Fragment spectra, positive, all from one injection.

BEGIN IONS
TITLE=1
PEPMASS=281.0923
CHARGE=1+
84.0809 6
86.0965 11
87.0998 4
120.0808 7
121.0649 2 C8H9O+
121.0843 6
162.0551 21 C9H8NO2+
163.0587 3
190.0499 5 C10H8NO3+ (loss of C6H5N)
222.0790 11 C14H10N2O+•
223.0849 3
239.0588 2 C14H9NO3+•
263.0812 8 C16H11N2O2+ (loss of H2O)
281.0918 100 C16H13N2O3+ precursor
END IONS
Ion formula probably C16H13N2O3+. tR 2.2 min.

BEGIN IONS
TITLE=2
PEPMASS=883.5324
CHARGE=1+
72.0811 32 C4H10N+
107.0491 5 C7H7O+
149.0596 3
205.1337 13 C12H17N2O+
206.1178 69 C12H16NO2+
207.1211 6
220.1334 6 C13H18NO2+
223.1443 3
276.2067 8 C16H26N3O+
277.1895 7
294.2172 5 C16H28N3O2+
425.2434 6
442.2703 100 C25H36N3O4+
443.2733 24
END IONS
Ion formula C50H71N6O8+; adduct and structure open. tR 2.3 min.

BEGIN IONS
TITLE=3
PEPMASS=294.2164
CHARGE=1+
72.0811 60 C4H10N+
73.0845 2
84.0807 4
107.0491 11
149.0599 4 C9H9O2+
181.0972 2
206.1177 100 C12H16NO2+ (loss of C4H12N2)
207.1209 15
213.1122 2
223.1445 11 C12H19N2O2+ (loss of C4H9N)
277.1907 31 C16H25N2O2+ (loss of NH3)
278.1941 6
294.2171 34 C16H28N3O2+ precursor
END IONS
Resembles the [M+H]+ spectrum of a known compound (NCCCCNCCCNC(=O)C=Cc1ccccc1, m/z 276.2070); the precursor differs by +H2O. Ion formula C16H28N3O2+. Probably water added: a hydrated form, or a less dehydrated ion of the same compound; the site is not known. The formula is firmer than the structure. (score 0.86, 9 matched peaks). tR 2.3 min.

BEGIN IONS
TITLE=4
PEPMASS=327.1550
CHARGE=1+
84.0810 7 C5H10N+
178.1228 26 C11H16NO+
222.1127 53 C12H16NO3+
223.1157 7
224.1284 35 C12H18NO3+
249.1236 23 C13H17N2O3+ (loss of C2H6O3)
250.1072 100 C13H16NO4+ (loss of C2H7NO2)
251.1107 15
264.1231 27 C14H18NO4+ (loss of CH5NO2)
267.1337 44 C13H19N2O4+ (loss of C2H4O2)
268.1364 7
274.1071 40 C15H16NO4+ (loss of 2 H2O + NH3)
292.1175 88 C15H18NO5+ (loss of H2O + NH3)
293.1210 17
END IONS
Ion formula probably C15H23N2O6+. tR 2.3 min.

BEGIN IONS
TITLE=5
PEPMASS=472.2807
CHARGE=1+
72.0811 95 C4H10N+
107.0491 12 C7H7O+
112.1121 8 C7H14N+
137.0598 21 C8H9O2+
205.1338 17 C12H17N2O+
206.1178 98 C12H16NO2+
207.1212 12
235.1442 18 C13H19N2O2+
236.1282 92 C13H18NO3+
237.1316 13
277.1897 8 C16H25N2O2+
306.2172 8 C17H28N3O2+
455.2542 11 C26H35N2O5+ (loss of NH3)
472.2808 100 C26H38N3O5+ precursor
END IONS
Likely formula C26H37N3O5 ([M+H]+, ion C26H38N3O5+). Likely class: Phenols. tR 2.3 min.
Candidates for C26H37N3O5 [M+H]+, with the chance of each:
12% COc1cc(CCC(=O)NCCCN(CCCCN)C(=O)CCc2ccc(O)cc2)ccc1O (in silico)
5% COc1cc(CCC(=O)N(CCCCN)CCCNC(=O)CCc2ccc(O)cc2)ccc1O (in silico)
83% something else

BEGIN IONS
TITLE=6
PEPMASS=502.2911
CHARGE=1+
72.0811 51 C4H10N+
100.0758 5 C5H10NO+
112.1121 4 C7H14N+
137.0598 24 C8H9O2+
179.0704 9 C10H11O3+
235.1442 18 C13H19N2O2+
236.1282 100 C13H18NO3+
237.1316 14
250.1438 7 C14H20NO3+
306.2171 7 C17H28N3O2+
307.1990 8
324.2281 5 C17H30N3O3+
485.2655 4 C27H37N2O6+ (loss of NH3)
502.2913 45 C27H40N3O6+ precursor
END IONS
Likely formula C27H39N3O6 ([M+H]+, ion C27H40N3O6+). Likely class: Phenols. tR 2.4 min.
Candidates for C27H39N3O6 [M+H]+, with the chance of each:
16% COc1cc(CCC(=O)NCCCCNCCCNC(=O)CCc2ccc(O)c(OC)c2)ccc1O (in silico)
3% COc1ccc(CCC(=O)NCCCCNCCCNC(=O)CCc2ccc(OC)c(O)c2)cc1O (in silico)
81% something else

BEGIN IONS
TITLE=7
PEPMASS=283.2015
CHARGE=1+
70.0655 9 C4H8N+
82.0654 75 C5H8N+
84.0810 100 C5H10N+
85.0843 6
98.0601 7 C5H8NO+
130.0863 27 C6H12NO2+
154.1228 8 C9H16NO+
156.1378 7 C9H18NO+
195.1020 9 C11H15O3+ (loss of C4H12N2)
202.1593 7 C14H20N+ (loss of CH7NO3)
219.1863 25 C14H23N2+ (loss of CH2O2 + H2O)
237.1964 56 C14H25N2O+ (loss of CH2O2)
238.1997 8
283.2010 62 C15H27N2O3+ precursor
END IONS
Ion formula C15H27N2O3+; adduct and structure open. Likely class: Carboxylic acids and derivatives. tR 2.5 min.

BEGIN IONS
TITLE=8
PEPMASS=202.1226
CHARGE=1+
56.9653 1
67.0546 2 C5H7+
95.0855 1 C7H11+
109.1014 4 C8H13+ (loss of C5H3NO)
130.0653 1 C9H8N+ (loss of C4H8O)
146.0600 1 C9H8NO+ (loss of C4H8)
155.1066 1
156.0625 1
173.0832 1
173.1176 2
174.0563 1
174.0914 24 C11H12NO+ (loss of C2H4)
175.0952 3
202.1227 100 C13H16NO+ precursor
END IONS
Ion formula C13H16NO+; adduct and structure open. tR 2.5 min.

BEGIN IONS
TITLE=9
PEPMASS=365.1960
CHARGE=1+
81.0701 19 C6H9+
84.0810 19
95.0856 20 C7H11+
137.0598 20 C8H9O2+
149.0599 100 C9H9O2+
167.0706 34 C9H11O3+
177.0913 31 C11H13O2+
255.1739 18 C18H23O+
273.1847 22 C18H25O2+ (loss of C2H4O4)
283.1690 25 C19H23O2+ (loss of CH6O4)
301.1794 36 C19H25O3+ (loss of CH2O2 + H2O)
329.1745 24 C20H25O4+ (loss of 2 H2O)
347.1859 24 C20H27O5+ (loss of H2O)
365.1938 63 C20H29O6+ precursor
END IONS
Level 4: C20H28O6 | [M+H]+. tR 2.6 min.

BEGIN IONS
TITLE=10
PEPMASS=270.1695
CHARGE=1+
69.0701 4 C5H9+
81.0700 6 C6H9+
84.0810 7 C5H10N+
93.0698 4 C7H9+
95.0854 5 C7H11+
107.0490 8 C7H7O+
110.0602 7 C6H8NO+
138.0915 6 C8H12NO+
158.1178 7 C8H16NO2+
208.1326 5 C12H18NO2+ (loss of C2H6O2)
240.0781 4
252.1593 100 C14H22NO3+ (loss of H2O)
253.1632 16
270.1697 86 C14H24NO4+ precursor
END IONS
Ion formula C14H24NO4+; adduct and structure open. tR 2.6 min.
Candidates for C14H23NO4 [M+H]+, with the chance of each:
13% O=C(O)CCCCCCCC(=O)C=CC=NCCO
3% CCCCCCCC(O)=C1C(=O)C(CCO)N=C1O (in silico)
84% something else

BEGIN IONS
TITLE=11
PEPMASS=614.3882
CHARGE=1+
70.0656 10 C4H8N+
72.0811 11 C4H10N+
84.0810 7 C5H10N+
86.0966 100 C5H12N+
110.0715 7 C5H8N3+
157.1337 26 C8H17N2O+
185.1284 33 C9H17N2O2+
242.1497 7 C11H20N3O3+
299.1715 14
301.1066 9 C17H17O5+
313.1857 7
341.2188 8
412.2554 23 C19H34N5O5+
525.3398 11 C25H45N6O6+ (loss of C3H7NO2)
END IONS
Likely formula C28H51N7O8 ([M+H]+, ion C28H52N7O8+). tR 2.7 min.

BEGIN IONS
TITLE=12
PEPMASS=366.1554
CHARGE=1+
121.0649 44 C8H9O+
122.0681 3
123.0441 95 C7H7O2+
124.0475 8
149.0599 100 C9H9O2+
150.0632 10
167.0705 10 C9H11O3+
237.1643 3
243.1743 6
255.1740 6
271.1693 8
283.1689 7
301.1794 12
302.1844 3
END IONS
Likely formula C18H20O7 ([M+NH4]+, ion C18H24NO7+). tR 2.7 min.

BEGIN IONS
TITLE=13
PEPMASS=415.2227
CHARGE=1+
72.0811 85 C4H10N+
107.0492 24 C7H7O+
137.0598 39 C8H9O2+
149.0598 11 C9H9O2+
179.0704 12 C10H11O3+
220.1335 100 C13H18NO2+
221.1369 15
237.1599 68 C13H21N2O2+
238.1632 11
250.1438 77 C14H20NO3+
251.1472 13
267.1702 60 C14H23N2O3+
268.1733 9
415.2227 36 C23H31N2O5+ precursor
END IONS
Likely formula C23H30N2O5 ([M+H]+, ion C23H31N2O5+). Likely class: Phenols. tR 2.8 min.
Candidates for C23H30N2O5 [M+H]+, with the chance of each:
21% COc1cc(CCC(=O)NCCCCNC(=O)CCc2ccc(O)cc2)ccc1O (in silico)
79% something else

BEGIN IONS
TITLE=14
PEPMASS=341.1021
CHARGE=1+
137.0598 15 C8H9O2+
181.0971 9
237.0914 35 C16H13O2+
243.1379 9
250.0629 9
265.0859 100 C17H13O3+ (loss of C2H4O3)
266.0897 22
279.1595 10
282.0880 9
291.0648 19 C18H11O4+ (loss of CH6O2)
297.1119 35 C18H17O4+ (loss of CO2)
298.1152 8
323.0913 33 C19H15O5+ (loss of H2O)
323.1554 9
END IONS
Likely formula C19H16O6 ([M+H]+, ion C19H17O6+). tR 2.8 min.

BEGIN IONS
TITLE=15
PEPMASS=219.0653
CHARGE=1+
72.0812 5
84.0810 8
107.0491 14 C7H7O+
115.0545 10 C9H7+
149.0601 14 C9H9O2+ (loss of C3H2O2)
160.0520 32 C10H8O2+•
161.0558 6
173.1490 6
174.1564 11
175.0754 100 C11H11O2+ (loss of CO2)
176.0789 12
201.0545 23 C12H9O3+ (loss of H2O)
203.1431 7
219.0652 9 C12H11O4+ precursor
END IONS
Likely formula C12H10O4 ([M+H]+, ion C12H11O4+). Likely class: Naphthalenes. tR 2.8 min.
Candidates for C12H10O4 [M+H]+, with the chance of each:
9% COc1cc(C(=O)O)cc2cccc(O)c12
3% 6-hydroxy-4-methoxynaphthalene-2-carboxylic acid, COc1cc(C(=O)O)cc2ccc(O)cc12
88% something else

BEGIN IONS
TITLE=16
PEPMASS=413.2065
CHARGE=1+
70.0654 5
72.0811 5
86.0965 2
107.0495 2
145.0285 21 C9H5O2+
147.0440 3
177.0547 100 C10H9O3+
178.0581 10
220.1335 9 C13H18NO2+
237.1600 30 C13H21N2O2+
238.1635 4
263.1381 2 C14H19N2O3+
395.2403 3
413.2064 2 C23H29N2O5+ precursor
END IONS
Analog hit: Diferuloyl putrescine | COc1cc(C=CC(=O)NCCCCNC(=O)C=Cc2ccc(O)c(OC)c2)ccc1O | [M+H]+ | delta -27.9949 | -CO. Formula C23H28N2O5, [M+H]+. The formula is firmer than the structure. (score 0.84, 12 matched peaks). tR 3.0 min.

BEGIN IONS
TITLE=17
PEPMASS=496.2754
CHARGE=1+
70.0655 20 C4H8N+
84.0809 30
86.0967 39 C5H12N+
104.1072 21
120.0808 30
126.0220 99 C2H8NO3S+
184.0734 100 C9H12O4+•
185.0768 22
206.0818 23
208.0636 34 C7H14NO4S+
335.2366 59 C24H31O+
336.2401 20
353.2477 39 C24H33O2+
478.2610 39 C26H40NO5S+ (loss of H2O)
END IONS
Level 3: C26H41NO6S | [M+H]+ | C12CC(O)C3(C)C(C(C)CCC(=O)NCCS(=O)(=O)O)CCC3C1C=CC1CC(=O)CCC12C or isomer. tR 3.0 min.

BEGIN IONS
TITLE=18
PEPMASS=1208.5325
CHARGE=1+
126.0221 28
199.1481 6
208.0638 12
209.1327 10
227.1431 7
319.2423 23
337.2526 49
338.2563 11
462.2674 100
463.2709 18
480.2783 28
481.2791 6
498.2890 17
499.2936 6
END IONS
No confident match or formula. tR 3.1 min.

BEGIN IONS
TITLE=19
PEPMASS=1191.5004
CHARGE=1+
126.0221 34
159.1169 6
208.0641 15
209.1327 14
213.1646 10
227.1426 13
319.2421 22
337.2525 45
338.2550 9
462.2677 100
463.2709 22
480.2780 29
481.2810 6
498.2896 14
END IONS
No confident match or formula. tR 3.1 min.

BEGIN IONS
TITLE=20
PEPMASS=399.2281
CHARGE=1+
69.0703 5 C5H9+
72.0811 5 C4H10N+
86.0966 100 C5H12N+
87.0998 5
103.1230 5 C5H15N2+
121.0649 14 C8H9O+
149.0598 19 C9H9O2+
234.1490 36 C14H20NO2+
235.1526 5
251.1754 76 C14H23N2O2+
252.1786 12
381.2191 3
381.3108 3
399.2281 28 C23H31N2O4+ precursor
END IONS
Likely formula C23H30N2O4 ([M+H]+, ion C23H31N2O4+). Likely class: Phenols. tR 3.2 min.

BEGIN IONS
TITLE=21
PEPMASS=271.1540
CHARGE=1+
93.0699 9 C7H9+
105.0699 13 C8H9+
107.0855 12 C8H11+
121.0649 9 C8H9O+
123.1167 18 C9H15+
147.1168 67 C11H15+
165.1275 100 C11H17O+
166.1309 14
183.1379 23 C11H19O2+ (loss of C3H4O3)
193.1221 17 C12H17O2+ (loss of C2H6O3)
217.1225 12 C14H17O2+ (loss of 3 H2O)
229.1436 43 C12H21O4+ (loss of C2H2O)
235.1328 20 C14H19O3+ (loss of 2 H2O)
253.1433 27 C14H21O4+ (loss of H2O)
END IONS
Ion formula C14H23O5+; adduct and structure open. tR 3.2 min.

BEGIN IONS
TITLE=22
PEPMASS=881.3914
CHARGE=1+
72.0810 2
89.1072 2
145.0284 14 C9H5O2+
177.0547 100 C10H9O3+
178.0579 8
248.1282 5 C14H18NO3+
265.1544 40 C14H21N2O3+
266.1577 5
291.1333 5 C15H19N2O4+
441.2019 17 C24H29N2O6+
442.2062 4
END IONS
Ion formula C48H57N4O12+; adduct and structure open. Likely class: Cinnamic acids and derivatives. tR 3.2 min.
Candidates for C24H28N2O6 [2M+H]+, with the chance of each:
30% Diferuloyl putrescine, COc1cc(C=CC(=O)NCCCCNC(=O)C=Cc2ccc(O)c(OC)c2)ccc1O
70% something else

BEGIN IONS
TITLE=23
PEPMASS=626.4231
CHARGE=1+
70.0655 46 C4H8N+
72.0809 7 C4H10N+
86.0966 100 C5H12N+
115.0866 53 C5H11N2O+
157.1336 20 C8H17N2O+
171.1132 8 C8H15N2O2+
180.1020 17 C10H14NO2+
185.1289 32 C9H17N2O2+
199.1805 36 C11H23N2O+
215.1401 16 C10H19N2O3+
216.1341 32 C9H18N3O3+
227.1765 36 C12H23N2O2+
298.2118 37 C15H28N3O3+
626.4224 42 C30H56N7O7+ precursor
END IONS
Likely formula C30H55N7O7 ([M+H]+, ion C30H56N7O7+). Likely class: Carboxylic acids and derivatives. tR 3.3 min.

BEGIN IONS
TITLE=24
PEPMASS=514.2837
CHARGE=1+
81.0701 5 C6H9+
95.0857 7 C7H11+
119.0855 5 C9H11+
126.0220 100 C2H8NO3S+
133.1010 6 C10H13+
159.1172 7 C12H15+
180.1019 12
208.0636 5 C7H14NO4S+
335.2366 15 C24H31O+
353.2474 11 C24H33O2+
460.2491 9
462.2661 7
478.2612 11 C26H40NO5S+ (loss of 2 H2O)
496.2733 6 C26H42NO6S+ (loss of H2O)
END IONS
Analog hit: taurohyocholic acid | CC(CCC(=O)NCCS(=O)(=O)O)C1CCC2C3C(O)C(O)C4CC(O)CCC4(C)C3CCC12C | [M+H-H2O]+ | delta +15.9949 | +O. Ion formula C26H44NO7S+. The formula is firmer than the structure. tR 3.3 min.

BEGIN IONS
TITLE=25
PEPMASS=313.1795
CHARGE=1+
81.0702 14 C6H9+
85.0288 10 C4H5O2+
95.0857 13 C7H11+
107.0854 13 C8H11+
109.1013 9 C8H13+
133.1012 9 C10H13+
209.1328 10 C16H17+
211.1115 36 C15H15O+
249.1648 12 C19H21+ (loss of CH2O2 + H2O)
267.1742 100 C19H23O+ (loss of CH2O2)
268.0968 11
268.1774 23
294.2169 27
313.1824 12 C20H25O3+ precursor
END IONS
Ion formula C20H25O3+; adduct and structure open. tR 3.4 min.

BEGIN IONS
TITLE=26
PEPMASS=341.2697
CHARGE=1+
69.0702 16 C5H9+
81.0701 25 C6H9+
93.0699 19 C7H9+
95.0491 27 C6H7O+
95.0857 18 C7H11+
97.0649 10 C6H9O+
107.0855 15 C8H11+
109.0648 100 C7H9O+
109.1011 17 C8H13+
111.0804 11 C7H11O+
119.0855 9 C9H11+
121.1011 22 C9H13+
123.1167 11 C9H15+
149.1328 12 C11H17+
END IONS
Ion formula C20H37O4+; adduct and structure open. tR 3.4 min.

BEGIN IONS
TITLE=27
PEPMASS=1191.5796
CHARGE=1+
69.0338 12 C4H5O+
81.0337 22 C5H5O+
85.0286 18 C4H5O2+
97.0284 39 C5H5O2+
109.0284 100 C6H5O2+
127.0390 99 C6H7O3+
141.0183 32 C6H5O4+
169.0497 23 C8H9O4+
187.0601 69 C8H11O5+
229.0706 23 C10H13O6+
247.0814 36 C10H15O7+
421.3462 11 C30H45O+
439.3569 14 C30H47O2+
457.3686 9 C30H49O3+
END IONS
Ion formula C57H91O26+; adduct and structure open. Likely class: Organooxygen compounds. tR 3.5 min.

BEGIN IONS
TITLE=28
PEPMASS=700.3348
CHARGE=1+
124.0754 21 C7H10NO+
134.0965 6 C9H12N+
180.1019 100 C10H14NO2+
181.1047 14
243.1488 40 C15H19N2O+
273.0887 7
285.0901 15
285.1590 48
287.1056 31
303.1681 38
330.2182 6 C19H28N3O2+
410.1746 62 C19H28N3O5S+
411.1772 18
575.2560 17
END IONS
Likely formula C35H49N5O8S ([M+H]+, ion C35H50N5O8S+). Likely class: Tetrapyrroles and derivatives. tR 3.6 min.
Candidates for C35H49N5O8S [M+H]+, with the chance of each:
6% CCC1=C(C)C(Cc2[nH]c(Cc3[nH]c(CC4NC(=O)C(C)=C4CC)c(C)c3CCC(=O)O)c(CCC(=O)NCCS(=O)(=O)O)c2C)NC1=O (in silico)
5% CCC1=C(C)C(Cc2[nH]c(Cc3[nH]c(CC4NC(=O)C(C)=C4CC)c(C)c3CCC(=O)NCCS(=O)(=O)O)c(CCC(=O)O)c2C)NC1=O (in silico)
89% something else

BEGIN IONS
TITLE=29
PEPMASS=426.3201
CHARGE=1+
84.0809 11
95.0855 4 C7H11+
145.1010 5 C11H13+
147.1167 4 C11H15+
159.1169 8 C12H15+
199.1479 5 C15H19+
213.1637 7 C16H21+
245.1534 6
319.2412 5
337.2525 7 C24H33O+ (loss of H11NO4)
355.2632 100 C24H35O2+ (loss of H9NO3)
356.2664 29
373.2735 30 C24H37O3+ (loss of 2 H2O + NH3)
374.2770 10
END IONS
Ion formula C24H44NO5+; adduct and structure open. Likely class: Steroids and steroid derivatives. tR 3.7 min.

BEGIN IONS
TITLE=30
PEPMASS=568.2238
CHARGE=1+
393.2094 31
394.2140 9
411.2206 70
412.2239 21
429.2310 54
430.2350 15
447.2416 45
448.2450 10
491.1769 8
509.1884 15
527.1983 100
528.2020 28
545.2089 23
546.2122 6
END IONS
No confident match or formula. tR 3.7 min.

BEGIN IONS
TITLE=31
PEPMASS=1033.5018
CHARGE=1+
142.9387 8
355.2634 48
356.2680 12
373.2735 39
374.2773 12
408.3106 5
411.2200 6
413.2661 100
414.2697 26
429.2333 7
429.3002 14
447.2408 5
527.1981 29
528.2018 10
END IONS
No confident match or formula. tR 3.7 min.

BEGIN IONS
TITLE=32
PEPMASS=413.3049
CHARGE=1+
81.0703 54 C6H9+
93.0698 27 C7H9+
95.0857 49 C7H11+
105.0700 24 C8H9+
107.0856 28 C8H11+
119.0858 29 C9H11+
121.1010 29 C9H13+
133.1017 32 C10H13+
145.1011 40 C11H13+
147.1170 45 C11H15+
159.1171 51 C12H15+
161.1327 31 C12H17+
337.2524 32
355.2637 100
END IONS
Level 3: related to the [M+H-H2O]+ ion of 9-acetyl-17-hydroxy-10,14-dimethyl-20-oxahexacyclo[11.9.0.0<2,10>.0<4,9>.0<14, 19>.0<19,21>]docosane, CC(=O)C12CCCCC1CC1C3CC4OC45CC(O)CCC5(C)C3CCC12C, with +C2H4O (+44.0262 Da). That gives C27H41O3+. The scaffold is a hypothesis. tR 3.9 min.

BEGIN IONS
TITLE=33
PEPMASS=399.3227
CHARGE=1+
58.0656 19 C3H8N+
67.0546 11 C5H7+
70.0654 100 C4H8N+
81.0700 20 C6H9+
88.0758 10 C4H10NO+
95.0855 22 C7H11+
109.1012 13 C8H13+
231.2109 10
316.2632 15 C21H34NO+ (loss of CH9NO3)
334.2737 20 C21H36NO2+ (loss of CH7NO2)
363.3008 79 C22H39N2O2+ (loss of 2 H2O)
364.3060 22
381.3117 40 C22H41N2O3+ (loss of H2O)
382.3149 13
END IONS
Likely formula C22H42N2O4 ([M+H]+, ion C22H43N2O4+). tR 3.9 min.

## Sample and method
Sample origin: Mus musculus
Acquired on: Q Exactive
Preparation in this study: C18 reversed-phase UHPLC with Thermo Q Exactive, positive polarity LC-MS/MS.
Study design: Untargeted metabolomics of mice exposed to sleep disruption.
Treatment: sleep disruption (group not specified)
Strain: C57BL/6N
Method: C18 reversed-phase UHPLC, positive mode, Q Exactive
Data set: ONR MouseStudy
Accession: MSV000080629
